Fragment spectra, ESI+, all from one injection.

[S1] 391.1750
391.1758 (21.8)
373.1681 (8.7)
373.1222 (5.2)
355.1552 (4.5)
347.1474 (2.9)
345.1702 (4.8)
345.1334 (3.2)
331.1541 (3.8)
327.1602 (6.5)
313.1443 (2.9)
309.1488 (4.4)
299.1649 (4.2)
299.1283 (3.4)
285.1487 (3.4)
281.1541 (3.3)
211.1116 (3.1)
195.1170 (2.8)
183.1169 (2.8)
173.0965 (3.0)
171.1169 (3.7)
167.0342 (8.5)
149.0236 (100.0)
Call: Ion formula C21H27O7+; adduct and structure open. Elutes at 5.9 min.
Annotated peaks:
  391.1758 C21H27O7+ (precursor)
  355.1552 C21H23O5+ (loss of 2 H2O)
  345.1702 C20H25O5+ (loss of CH2O2)
  327.1602 C20H23O4+ (loss of CH2O2 + H2O)
  309.1488 C20H21O3+ (loss of CH6O4)
  299.1649 C19H23O3+ (loss of C2H4O4)
  167.0342 C8H7O4+
  149.0236 C8H5O3+

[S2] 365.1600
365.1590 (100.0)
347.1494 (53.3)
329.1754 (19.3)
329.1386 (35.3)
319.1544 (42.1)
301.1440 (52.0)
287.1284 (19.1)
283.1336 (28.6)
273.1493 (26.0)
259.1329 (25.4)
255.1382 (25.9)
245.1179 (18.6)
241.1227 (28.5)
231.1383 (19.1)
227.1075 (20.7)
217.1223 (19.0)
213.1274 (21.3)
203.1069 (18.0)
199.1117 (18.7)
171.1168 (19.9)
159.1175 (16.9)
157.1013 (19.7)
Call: Ion C19H25O7+, likely [M+H]+ of C19H24O7; structure open. Elutes at 5.9 min.
Annotated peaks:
  365.1590 C19H25O7+ (precursor)
  347.1494 C19H23O6+ (loss of H2O)
  329.1386 C19H21O5+ (loss of 2 H2O)
  319.1544 C18H23O5+ (loss of CH2O2)
  301.1440 C18H21O4+ (loss of CH2O2 + H2O)
  287.1284 C17H19O4+ (loss of C2H6O3)
  283.1336 C18H19O3+ (loss of CH6O4)
  273.1493 C17H21O3+ (loss of C2H4O4)
  259.1329 C16H19O3+
  255.1382 C17H19O2+
  245.1179 C15H17O3+
  241.1227 C16H17O2+
  231.1383 C15H19O2+
  227.1075 C15H15O2+
  217.1223 C14H17O2+
  213.1274 C15H17O+
  203.1069 C13H15O2+
  199.1117 C14H15O+
  171.1168 C13H15+
  159.1175 C12H15+
  157.1013 C12H13+

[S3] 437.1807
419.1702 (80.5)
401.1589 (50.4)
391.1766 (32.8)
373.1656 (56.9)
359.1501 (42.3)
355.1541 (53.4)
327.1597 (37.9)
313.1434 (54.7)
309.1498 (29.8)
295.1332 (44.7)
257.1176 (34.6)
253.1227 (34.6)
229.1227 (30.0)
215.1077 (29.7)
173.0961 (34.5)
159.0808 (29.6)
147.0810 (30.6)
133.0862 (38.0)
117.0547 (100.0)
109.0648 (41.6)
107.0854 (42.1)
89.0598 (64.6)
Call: Ion C22H29O9+, likely [M+H]+ of C22H28O9; structure open. Likely class: Prenol lipids. Elutes at 5.9 min.
Annotated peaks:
  419.1702 C22H27O8+ (loss of H2O)
  401.1589 C22H25O7+ (loss of 2 H2O)
  373.1656 C21H25O6+ (loss of CH2O2 + H2O)
  359.1501 C20H23O6+ (loss of C2H6O3)
  355.1541 C21H23O5+ (loss of CH6O4)
  327.1597 C20H23O4+
  313.1434 C19H21O4+
  295.1332 C19H19O3+
  257.1176 C16H17O3+
  253.1227 C17H17O2+
  229.1227 C15H17O2+
  215.1077 C14H15O2+
  173.0961 C12H13O+
  159.0808 C11H11O+
  147.0810 C10H11O+
  133.0862 C6H13O3+
  117.0547 C5H9O3+
  109.0648 C7H9O+
  107.0854 C8H11+
  89.0598 C4H9O2+

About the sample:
Source given for the study: environmental samples
Mass spectrometer: Q Exactive
Extract: solid phase extraction (PPL), methanol
Method: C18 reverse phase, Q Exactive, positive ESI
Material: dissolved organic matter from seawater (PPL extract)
Dataset: Lab ETNP 2017 and 2018
Accession: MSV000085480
